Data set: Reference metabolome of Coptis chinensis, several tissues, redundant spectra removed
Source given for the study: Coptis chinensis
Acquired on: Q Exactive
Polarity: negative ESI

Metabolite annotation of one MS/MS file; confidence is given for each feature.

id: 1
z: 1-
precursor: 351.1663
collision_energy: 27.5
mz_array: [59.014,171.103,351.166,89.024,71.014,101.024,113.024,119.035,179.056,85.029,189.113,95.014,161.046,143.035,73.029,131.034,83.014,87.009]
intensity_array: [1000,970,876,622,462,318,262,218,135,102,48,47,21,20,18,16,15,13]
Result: Ion formula C15H27O9-; adduct and structure open. Confidence 1.00.
Assigned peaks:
- 351.166 C15H27O9- precursor
- 189.113 C9H17O4-
- 179.056 C6H11O6-
- 171.103 C9H15O3-
- 119.035 C4H7O4-
- 113.024 C5H5O3-
- 101.024 C4H5O3-
- 95.014 C5H3O2-
- 89.024 C3H5O3-
- 85.029 C4H5O2-
- 71.014 C3H3O2-
- 59.014 C2H3O2-

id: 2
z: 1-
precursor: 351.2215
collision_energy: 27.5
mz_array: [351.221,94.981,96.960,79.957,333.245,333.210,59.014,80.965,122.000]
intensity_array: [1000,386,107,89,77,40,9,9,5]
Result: Ion formula C17H35O5S-; adduct and structure open. Confidence 0.98.
Assigned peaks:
- 351.221 C17H35O5S- precursor
- 333.210 C17H33O4S-
- 96.960 HO4S-
- 94.981 CH3O3S-

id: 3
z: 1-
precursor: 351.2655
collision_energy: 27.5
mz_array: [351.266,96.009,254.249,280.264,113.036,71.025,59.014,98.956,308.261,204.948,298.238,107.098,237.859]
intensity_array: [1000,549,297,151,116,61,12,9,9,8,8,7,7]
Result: Ion formula C20H35N2O3-; adduct and structure open. Confidence 0.98.
Assigned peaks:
- 351.266 C20H35N2O3- precursor
- 280.264 C18H34NO-
- 254.249 C16H32NO-
- 113.036 C4H5N2O2-
- 96.009 C4H2NO2-
- 71.025 C2H3N2O-

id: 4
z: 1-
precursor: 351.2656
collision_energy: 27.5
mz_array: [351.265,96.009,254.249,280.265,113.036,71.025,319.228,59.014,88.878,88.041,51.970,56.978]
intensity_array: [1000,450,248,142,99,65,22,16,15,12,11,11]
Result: Ion formula C20H35N2O3-; adduct and structure open. Confidence 0.98.
Assigned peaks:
- 351.265 C20H35N2O3- precursor
- 280.265 C18H34NO-
- 254.249 C16H32NO-
- 113.036 C4H5N2O2-
- 96.009 C4H2NO2-
- 71.025 C2H3N2O-

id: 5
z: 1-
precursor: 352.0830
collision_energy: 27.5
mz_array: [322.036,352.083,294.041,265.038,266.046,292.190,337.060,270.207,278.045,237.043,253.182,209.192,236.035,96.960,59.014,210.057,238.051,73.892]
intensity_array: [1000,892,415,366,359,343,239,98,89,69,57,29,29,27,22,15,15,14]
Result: Ion formula C19H14NO6-; adduct and structure open. Confidence 1.00.
Assigned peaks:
- 352.083 C19H14NO6- precursor
- 337.060 C18H11NO6-•
- 266.046 C15H8NO4-
